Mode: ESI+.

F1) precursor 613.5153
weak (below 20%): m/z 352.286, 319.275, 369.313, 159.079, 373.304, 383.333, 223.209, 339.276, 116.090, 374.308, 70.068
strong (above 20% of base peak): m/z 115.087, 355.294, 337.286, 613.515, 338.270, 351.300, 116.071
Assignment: C35H69N2O6+; most likely C35H68N2O6 as [M+H]+. No structure assigned. tR 366 s.
Structure candidates for C35H68N2O6 [M+H]+, most likely first: CC(C)CCCCCCCCCC(O)CC(=O)OC(CCCCCCCCCC(C)C)CC(=O)NC(CCCN)C(=O)O (in silico): 0.14 | other: 0.86
Assigned peaks: 613.515: C35H69N2O6+ (precursor) | 369.313: C21H41N2O3+ | 352.286: C21H38NO3+ | 351.300: C21H39N2O2+ | 338.270: C20H36NO3+ | 337.286: C20H37N2O2+ | 319.275: C20H35N2O+ | 116.071: C5H10NO2+ | 115.087: C5H11N2O+

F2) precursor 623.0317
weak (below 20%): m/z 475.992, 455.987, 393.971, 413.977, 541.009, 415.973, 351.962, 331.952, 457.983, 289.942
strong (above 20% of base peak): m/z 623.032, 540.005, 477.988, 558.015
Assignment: Unknown. tR 383 s.

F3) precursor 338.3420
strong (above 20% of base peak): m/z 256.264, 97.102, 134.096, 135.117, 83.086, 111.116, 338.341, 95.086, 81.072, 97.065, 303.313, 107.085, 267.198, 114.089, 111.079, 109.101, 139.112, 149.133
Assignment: Composition C22H44NO+; not identified further. tR 405 s.
Structure candidates for C22H43NO [M+H]+, most likely first: N-Cyclohexanecarbonylpentadecylamine, NCCCCCCCCCCCCCCCC(=O)C1CCCCC1: 0.10 | other: 0.90
Assigned peaks: 338.341: C22H44NO+ (precursor) | 256.264: C16H34NO+ loss of C6H10 | 149.133: C11H17+ | 139.112: C9H15O+ | 135.117: C10H15+ | 109.101: C8H13+ | 107.085: C8H11+ | 97.102: C7H13+ | 97.065: C6H9O+ | 95.086: C7H11+ | 83.086: C6H11+

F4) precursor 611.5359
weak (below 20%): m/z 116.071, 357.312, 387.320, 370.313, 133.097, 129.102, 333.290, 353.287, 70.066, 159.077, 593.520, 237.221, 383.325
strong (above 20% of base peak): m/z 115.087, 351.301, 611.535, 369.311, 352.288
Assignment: C36H71N2O5+; most likely C36H70N2O5 as [M+H]+. No structure assigned. tR 407 s.
Structure candidates for C36H70N2O5 [M+H]+, most likely first: CCCCCCCCCCCCCC(CC(=O)NC(CCCN)C(=O)O)OC(=O)CCCCCCCCCCCC(C)C (in silico): 0.08 | CCCCCCCCCCCCCCC(=O)OC(CCCCCCCCCCCCC)CC(=O)NC(CCCN)C(=O)O (in silico): 0.03 | CC(C)CCCCCCCCCCCC(=O)OC(CCCCCCCCCCC(C)C)CC(=O)NC(CCCN)C(=O)O (in silico): 0.03 | other: 0.86
Assigned peaks: 611.535: C36H71N2O5+ (precursor) | 369.311: C21H41N2O3+ | 357.312: C20H41N2O3+ | 351.301: C21H39N2O2+ | 333.290: C21H37N2O+ | 159.077: C6H11N2O3+ | 133.097: C5H13N2O2+ | 129.102: C6H13N2O+ | 116.071: C5H10NO2+ | 115.087: C5H11N2O+ | 70.066: C4H8N+

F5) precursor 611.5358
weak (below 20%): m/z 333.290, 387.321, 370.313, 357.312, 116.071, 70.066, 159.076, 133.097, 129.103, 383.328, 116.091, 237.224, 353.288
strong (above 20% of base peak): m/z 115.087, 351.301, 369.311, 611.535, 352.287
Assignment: C36H71N2O5+; most likely C36H70N2O5 as [M+H]+. No structure assigned. tR 409 s.
Structure candidates for C36H70N2O5 [M+H]+, most likely first: CCCCCCCCCCCCCC(CC(=O)NC(CCCN)C(=O)O)OC(=O)CCCCCCCCCCCC(C)C (in silico): 0.08 | CCCCCCCCCCCCCCC(=O)OC(CCCCCCCCCCCCC)CC(=O)NC(CCCN)C(=O)O (in silico): 0.03 | CC(C)CCCCCCCCCCCC(=O)OC(CCCCCCCCCCC(C)C)CC(=O)NC(CCCN)C(=O)O (in silico): 0.03 | other: 0.86
Assigned peaks: 611.535: C36H71N2O5+ (precursor) | 387.321: C21H43N2O4+ | 383.328: C22H43N2O3+ | 369.311: C21H41N2O3+ | 357.312: C20H41N2O3+ | 351.301: C21H39N2O2+ | 333.290: C21H37N2O+ | 159.076: C6H11N2O3+ | 133.097: C5H13N2O2+ | 129.103: C6H13N2O+ | 116.071: C5H10NO2+ | 115.087: C5H11N2O+ | 70.066: C4H8N+

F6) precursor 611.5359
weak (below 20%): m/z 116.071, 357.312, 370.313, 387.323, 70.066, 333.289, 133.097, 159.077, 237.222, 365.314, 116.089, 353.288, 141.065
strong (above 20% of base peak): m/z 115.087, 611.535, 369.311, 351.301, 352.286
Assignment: C36H71N2O5+; most likely C36H70N2O5 as [M+H]+. No structure assigned. tR 411 s.
Structure candidates for C36H70N2O5 [M+H]+, most likely first: CCCCCCCCCCCCCC(CC(=O)NC(CCCN)C(=O)O)OC(=O)CCCCCCCCCCCC(C)C (in silico): 0.08 | CCCCCCCCCCCCCCC(=O)OC(CCCCCCCCCCCCC)CC(=O)NC(CCCN)C(=O)O (in silico): 0.03 | CC(C)CCCCCCCCCCCC(=O)OC(CCCCCCCCCCC(C)C)CC(=O)NC(CCCN)C(=O)O (in silico): 0.03 | other: 0.86
Assigned peaks: 611.535: C36H71N2O5+ (precursor) | 387.323: C21H43N2O4+ | 369.311: C21H41N2O3+ | 357.312: C20H41N2O3+ | 352.286: C21H38NO3+ | 351.301: C21H39N2O2+ | 237.222: C16H29O+ | 159.077: C6H11N2O3+ | 141.065: C6H9N2O2+ | 133.097: C5H13N2O2+ | 116.071: C5H10NO2+ | 115.087: C5H11N2O+ | 70.066: C4H8N+

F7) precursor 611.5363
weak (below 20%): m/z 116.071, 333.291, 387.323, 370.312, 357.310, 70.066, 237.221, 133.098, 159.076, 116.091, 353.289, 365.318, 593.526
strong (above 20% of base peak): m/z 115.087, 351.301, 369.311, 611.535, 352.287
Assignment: C36H71N2O5+; most likely C36H70N2O5 as [M+H]+. No structure assigned. Likely class: Carboxylic acids and derivatives. tR 414 s.
Structure candidates for C36H70N2O5 [M+H]+, most likely first: CCCCCCCCCCCCCC(CC(=O)NC(CCCN)C(=O)O)OC(=O)CCCCCCCCCCCC(C)C (in silico): 0.08 | CCCCCCCCCCCCCCC(=O)OC(CCCCCCCCCCCCC)CC(=O)NC(CCCN)C(=O)O (in silico): 0.03 | CC(C)CCCCCCCCCCCC(=O)OC(CCCCCCCCCCC(C)C)CC(=O)NC(CCCN)C(=O)O (in silico): 0.03 | other: 0.86
Assigned peaks: 611.535: C36H71N2O5+ (precursor) | 593.526: C36H69N2O4+ loss of H2O | 387.323: C21H43N2O4+ | 369.311: C21H41N2O3+ | 365.318: C22H41N2O2+ | 352.287: C21H38NO3+ | 351.301: C21H39N2O2+ | 333.291: C21H37N2O+ | 237.221: C16H29O+ | 159.076: C6H11N2O3+ | 133.098: C5H13N2O2+ | 116.071: C5H10NO2+ | 115.087: C5H11N2O+

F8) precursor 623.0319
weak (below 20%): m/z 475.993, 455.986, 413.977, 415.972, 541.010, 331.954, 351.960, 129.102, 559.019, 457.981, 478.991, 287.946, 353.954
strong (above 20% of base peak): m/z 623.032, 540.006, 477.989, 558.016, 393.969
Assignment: Unknown. tR 423 s.

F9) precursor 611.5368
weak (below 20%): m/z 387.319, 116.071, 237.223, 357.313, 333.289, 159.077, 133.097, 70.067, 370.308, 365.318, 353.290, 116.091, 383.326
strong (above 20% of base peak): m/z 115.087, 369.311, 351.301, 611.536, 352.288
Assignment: C36H71N2O5+; most likely C36H70N2O5 as [M+H]+. No structure assigned. tR 445 s.
Structure candidates for C36H70N2O5 [M+H]+, most likely first: CCCCCCCCCCCCCC(CC(=O)NC(CCCN)C(=O)O)OC(=O)CCCCCCCCCCCC(C)C (in silico): 0.08 | CCCCCCCCCCCCCCC(=O)OC(CCCCCCCCCCCCC)CC(=O)NC(CCCN)C(=O)O (in silico): 0.03 | CC(C)CCCCCCCCCCCC(=O)OC(CCCCCCCCCCC(C)C)CC(=O)NC(CCCN)C(=O)O (in silico): 0.03 | other: 0.86
Assigned peaks: 611.536: C36H71N2O5+ (precursor) | 369.311: C21H41N2O3+ | 365.318: C22H41N2O2+ | 357.313: C20H41N2O3+ | 351.301: C21H39N2O2+ | 237.223: C16H29O+ | 159.077: C6H11N2O3+ | 133.097: C5H13N2O2+ | 116.071: C5H10NO2+ | 115.087: C5H11N2O+

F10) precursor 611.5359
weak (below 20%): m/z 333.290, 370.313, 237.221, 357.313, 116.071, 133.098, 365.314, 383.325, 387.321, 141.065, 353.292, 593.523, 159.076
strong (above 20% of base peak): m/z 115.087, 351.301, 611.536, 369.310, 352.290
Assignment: C36H71N2O5+; most likely C36H70N2O5 as [M+H]+. No structure assigned. tR 446 s.
Structure candidates for C36H70N2O5 [M+H]+, most likely first: CCCCCCCCCCCCCC(CC(=O)NC(CCCN)C(=O)O)OC(=O)CCCCCCCCCCCC(C)C (in silico): 0.08 | CCCCCCCCCCCCCCC(=O)OC(CCCCCCCCCCCCC)CC(=O)NC(CCCN)C(=O)O (in silico): 0.03 | CC(C)CCCCCCCCCCCC(=O)OC(CCCCCCCCCCC(C)C)CC(=O)NC(CCCN)C(=O)O (in silico): 0.03 | other: 0.86
Assigned peaks: 611.536: C36H71N2O5+ (precursor) | 357.313: C20H41N2O3+ | 351.301: C21H39N2O2+ | 333.290: C21H37N2O+ | 159.076: C6H11N2O3+ | 133.098: C5H13N2O2+ | 116.071: C5H10NO2+ | 115.087: C5H11N2O+

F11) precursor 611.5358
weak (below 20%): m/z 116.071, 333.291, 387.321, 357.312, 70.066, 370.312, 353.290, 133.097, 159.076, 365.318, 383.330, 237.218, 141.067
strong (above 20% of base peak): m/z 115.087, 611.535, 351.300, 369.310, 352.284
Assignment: C36H71N2O5+; most likely C36H70N2O5 as [M+H]+. No structure assigned. tR 448 s.
Structure candidates for C36H70N2O5 [M+H]+, most likely first: CCCCCCCCCCCCCC(CC(=O)NC(CCCN)C(=O)O)OC(=O)CCCCCCCCCCCC(C)C (in silico): 0.08 | CCCCCCCCCCCCCCC(=O)OC(CCCCCCCCCCCCC)CC(=O)NC(CCCN)C(=O)O (in silico): 0.03 | CC(C)CCCCCCCCCCCC(=O)OC(CCCCCCCCCCC(C)C)CC(=O)NC(CCCN)C(=O)O (in silico): 0.03 | other: 0.86
Assigned peaks: 611.535: C36H71N2O5+ (precursor) | 387.321: C21H43N2O4+ | 365.318: C22H41N2O2+ | 357.312: C20H41N2O3+ | 351.300: C21H39N2O2+ | 333.291: C21H37N2O+ | 141.067: C6H9N2O2+ | 133.097: C5H13N2O2+ | 116.071: C5H10NO2+ | 115.087: C5H11N2O+ | 70.066: C4H8N+

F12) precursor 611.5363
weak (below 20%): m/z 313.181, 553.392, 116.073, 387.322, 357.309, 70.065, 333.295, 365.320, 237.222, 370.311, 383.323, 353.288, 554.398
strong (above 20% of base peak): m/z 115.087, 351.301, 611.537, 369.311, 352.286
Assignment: C36H71N2O5+; most likely C36H70N2O5 as [M+H]+. No structure assigned. tR 452 s.
Structure candidates for C36H70N2O5 [M+H]+, most likely first: CCCCCCCCCCCCCC(CC(=O)NC(CCCN)C(=O)O)OC(=O)CCCCCCCCCCCC(C)C (in silico): 0.08 | CCCCCCCCCCCCCCC(=O)OC(CCCCCCCCCCCCC)CC(=O)NC(CCCN)C(=O)O (in silico): 0.03 | CC(C)CCCCCCCCCCCC(=O)OC(CCCCCCCCCCC(C)C)CC(=O)NC(CCCN)C(=O)O (in silico): 0.03 | other: 0.86
Assigned peaks: 611.537: C36H71N2O5+ (precursor) | 387.322: C21H43N2O4+ | 369.311: C21H41N2O3+ | 352.286: C21H38NO3+ | 351.301: C21H39N2O2+ | 237.222: C16H29O+ | 115.087: C5H11N2O+ | 70.065: C4H8N+

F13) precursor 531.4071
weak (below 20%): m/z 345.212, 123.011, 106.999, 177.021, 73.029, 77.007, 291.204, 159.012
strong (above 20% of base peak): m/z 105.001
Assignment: C30H59O5S+; most likely C30H58O5S as [M+H]+. No structure assigned. Likely class: Carboxylic acids and derivatives. tR 455 s.
Structure candidates for C30H58O5S [M+H]+, most likely first: Didodecyl 3,3'-sulphinylbispropionate, CCCCCCCCCCCCOC(=O)CC[S+]([O-])CCC(=O)OCCCCCCCCCCCC: 0.44 | CCCCCCCCCCCCOC(=O)CCSCCC(=O)OCCCCCCC(O)CCCCC: 0.04 | CCCCCCCCCCCCOC(=O)CCSCC(O)C(=O)OCCCCCCCCCCCC: 0.03 | CCCCCCCCCCCCOC(=O)CCSCCC(=O)OCCCCCCCCCCCCO (in silico): 0.03 | other: 0.46
Assigned peaks: 177.021: C6H9O4S+ | 159.012: C6H7O3S+ | 123.011: C3H7O3S+ | 105.001: C3H5O2S+ | 77.007: C2H5OS+ | 73.029: C3H5O2+

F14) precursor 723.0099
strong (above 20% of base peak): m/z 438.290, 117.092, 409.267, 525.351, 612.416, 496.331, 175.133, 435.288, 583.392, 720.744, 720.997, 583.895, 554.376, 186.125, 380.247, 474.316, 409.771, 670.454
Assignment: No annotation. tR 470 s.

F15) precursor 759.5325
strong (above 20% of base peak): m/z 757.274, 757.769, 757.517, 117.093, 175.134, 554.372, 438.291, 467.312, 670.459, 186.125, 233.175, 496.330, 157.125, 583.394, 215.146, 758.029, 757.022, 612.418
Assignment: Unassigned. tR 470 s.

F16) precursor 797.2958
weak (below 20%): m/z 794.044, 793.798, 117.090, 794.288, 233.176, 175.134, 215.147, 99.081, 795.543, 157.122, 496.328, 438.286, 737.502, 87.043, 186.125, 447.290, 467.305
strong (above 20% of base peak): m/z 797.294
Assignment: Unassigned. tR 476 s.

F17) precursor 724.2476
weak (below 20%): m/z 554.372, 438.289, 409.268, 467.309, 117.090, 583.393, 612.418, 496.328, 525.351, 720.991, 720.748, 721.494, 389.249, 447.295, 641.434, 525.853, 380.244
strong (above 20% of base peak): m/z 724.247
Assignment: Not annotated. tR 492 s.

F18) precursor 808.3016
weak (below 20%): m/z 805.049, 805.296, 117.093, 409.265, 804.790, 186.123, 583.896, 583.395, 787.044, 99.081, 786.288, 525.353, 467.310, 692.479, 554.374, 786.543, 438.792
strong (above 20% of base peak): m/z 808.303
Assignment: No annotation. tR 507 s.

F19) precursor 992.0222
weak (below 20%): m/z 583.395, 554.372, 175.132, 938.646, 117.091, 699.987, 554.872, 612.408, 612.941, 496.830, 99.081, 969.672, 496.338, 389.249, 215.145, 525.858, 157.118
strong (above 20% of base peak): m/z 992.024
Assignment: Unassigned. tR 515 s.

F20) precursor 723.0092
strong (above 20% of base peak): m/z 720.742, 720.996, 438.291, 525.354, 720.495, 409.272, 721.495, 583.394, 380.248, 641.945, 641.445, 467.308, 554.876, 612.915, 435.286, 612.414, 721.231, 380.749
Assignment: No annotation. tR 516 s.

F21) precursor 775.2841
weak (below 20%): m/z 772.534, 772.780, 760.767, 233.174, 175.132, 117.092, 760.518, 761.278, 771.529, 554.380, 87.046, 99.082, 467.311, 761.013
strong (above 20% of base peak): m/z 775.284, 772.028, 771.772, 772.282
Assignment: No confident match or formula. tR 516 s.

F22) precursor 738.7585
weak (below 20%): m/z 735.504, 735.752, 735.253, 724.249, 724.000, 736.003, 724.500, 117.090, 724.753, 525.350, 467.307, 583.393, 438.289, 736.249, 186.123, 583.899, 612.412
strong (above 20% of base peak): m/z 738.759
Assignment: No annotation. tR 520 s.

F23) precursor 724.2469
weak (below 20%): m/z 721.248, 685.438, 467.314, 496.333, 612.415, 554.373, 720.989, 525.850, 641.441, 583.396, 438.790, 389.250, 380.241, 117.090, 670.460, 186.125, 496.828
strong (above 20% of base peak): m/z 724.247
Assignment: Not annotated. tR 523 s.

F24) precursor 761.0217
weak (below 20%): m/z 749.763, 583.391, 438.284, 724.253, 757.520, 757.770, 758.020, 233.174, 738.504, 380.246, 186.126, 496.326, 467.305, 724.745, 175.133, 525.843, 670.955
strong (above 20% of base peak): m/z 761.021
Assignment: No confident match or formula. tR 536 s.

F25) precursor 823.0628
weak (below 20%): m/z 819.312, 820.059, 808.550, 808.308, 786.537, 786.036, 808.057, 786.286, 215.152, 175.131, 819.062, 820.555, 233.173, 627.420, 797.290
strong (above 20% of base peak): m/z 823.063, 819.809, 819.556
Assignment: No annotation. tR 539 s.

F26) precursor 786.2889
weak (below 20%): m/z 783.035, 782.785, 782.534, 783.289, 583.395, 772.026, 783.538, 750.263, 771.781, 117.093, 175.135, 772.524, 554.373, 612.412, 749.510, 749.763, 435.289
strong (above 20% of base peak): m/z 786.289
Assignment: No confident match or formula. tR 539 s.

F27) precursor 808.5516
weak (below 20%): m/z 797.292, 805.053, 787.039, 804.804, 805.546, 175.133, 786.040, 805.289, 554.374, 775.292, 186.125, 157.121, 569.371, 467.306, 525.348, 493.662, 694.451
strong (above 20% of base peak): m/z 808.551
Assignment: Unassigned. tR 548 s.

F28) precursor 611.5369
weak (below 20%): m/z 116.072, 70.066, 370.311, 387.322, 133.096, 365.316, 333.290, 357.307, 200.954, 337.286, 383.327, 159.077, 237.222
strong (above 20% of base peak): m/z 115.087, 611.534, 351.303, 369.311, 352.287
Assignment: C36H71N2O5+; most likely C36H70N2O5 as [M+H]+. No structure assigned. tR 552 s.
Structure candidates for C36H70N2O5 [M+H]+, most likely first: CCCCCCCCCCCCCC(CC(=O)NC(CCCN)C(=O)O)OC(=O)CCCCCCCCCCCC(C)C (in silico): 0.08 | CCCCCCCCCCCCCCC(=O)OC(CCCCCCCCCCCCC)CC(=O)NC(CCCN)C(=O)O (in silico): 0.03 | CC(C)CCCCCCCCCCCC(=O)OC(CCCCCCCCCCC(C)C)CC(=O)NC(CCCN)C(=O)O (in silico): 0.03 | other: 0.86
Assigned peaks: 611.534: C36H71N2O5+ (precursor) | 387.322: C21H43N2O4+ | 383.327: C22H43N2O3+ | 365.316: C22H41N2O2+ | 352.287: C21H38NO3+ | 351.303: C21H39N2O2+ | 337.286: C20H37N2O2+ | 333.290: C21H37N2O+ | 237.222: C16H29O+ | 159.077: C6H11N2O3+ | 115.087: C5H11N2O+

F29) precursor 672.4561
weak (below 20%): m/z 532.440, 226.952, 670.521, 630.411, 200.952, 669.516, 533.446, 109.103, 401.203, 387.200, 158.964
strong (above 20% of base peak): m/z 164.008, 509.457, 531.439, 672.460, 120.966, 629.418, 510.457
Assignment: C34H68NNaO8P+; most likely C34H68NO8P as [M+Na]+. No structure assigned. tR 555 s.
Assigned peaks: 672.460: C34H68NNaO8P+ (precursor) | 630.411: C31H62NNaO8P+ loss of C3H6 | 629.418: C32H63NaO8P+ loss of C2H5N | 531.439: C32H60NaO4+ | 164.008: C2H8NNaO4P+

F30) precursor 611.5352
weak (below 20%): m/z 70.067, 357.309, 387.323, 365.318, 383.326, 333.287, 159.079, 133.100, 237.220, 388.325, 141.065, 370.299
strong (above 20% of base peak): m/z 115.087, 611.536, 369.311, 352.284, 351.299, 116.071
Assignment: C36H71N2O5+; most likely C36H70N2O5 as [M+H]+. No structure assigned. Likely class: Carboxylic acids and derivatives. tR 559 s.
Structure candidates for C36H70N2O5 [M+H]+, most likely first: CCCCCCCCCCCCCC(CC(=O)NC(CCCN)C(=O)O)OC(=O)CCCCCCCCCCCC(C)C (in silico): 0.08 | CCCCCCCCCCCCCCC(=O)OC(CCCCCCCCCCCCC)CC(=O)NC(CCCN)C(=O)O (in silico): 0.03 | CC(C)CCCCCCCCCCCC(=O)OC(CCCCCCCCCCC(C)C)CC(=O)NC(CCCN)C(=O)O (in silico): 0.03 | other: 0.86
Assigned peaks: 611.536: C36H71N2O5+ (precursor) | 387.323: C21H43N2O4+ | 369.311: C21H41N2O3+ | 365.318: C22H41N2O2+ | 116.071: C5H10NO2+ | 115.087: C5H11N2O+

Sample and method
Organism or sample type: Escherichia coli
Instrument: impact HD
Study design: An Akkermansia muciniphila biosynthetic gene cluster cloned in a vector (pCap05) was expressed in E. coli BL21. Extracts of BL21 cultures carrying the vector are compared with other cultures, the native Akkermansia, and media blanks to find the cluster's products.
Strain: BL21
Extract: methanol-water (4:1)
Study: Akkermansia muciniphila BGC cloned vector
Accession: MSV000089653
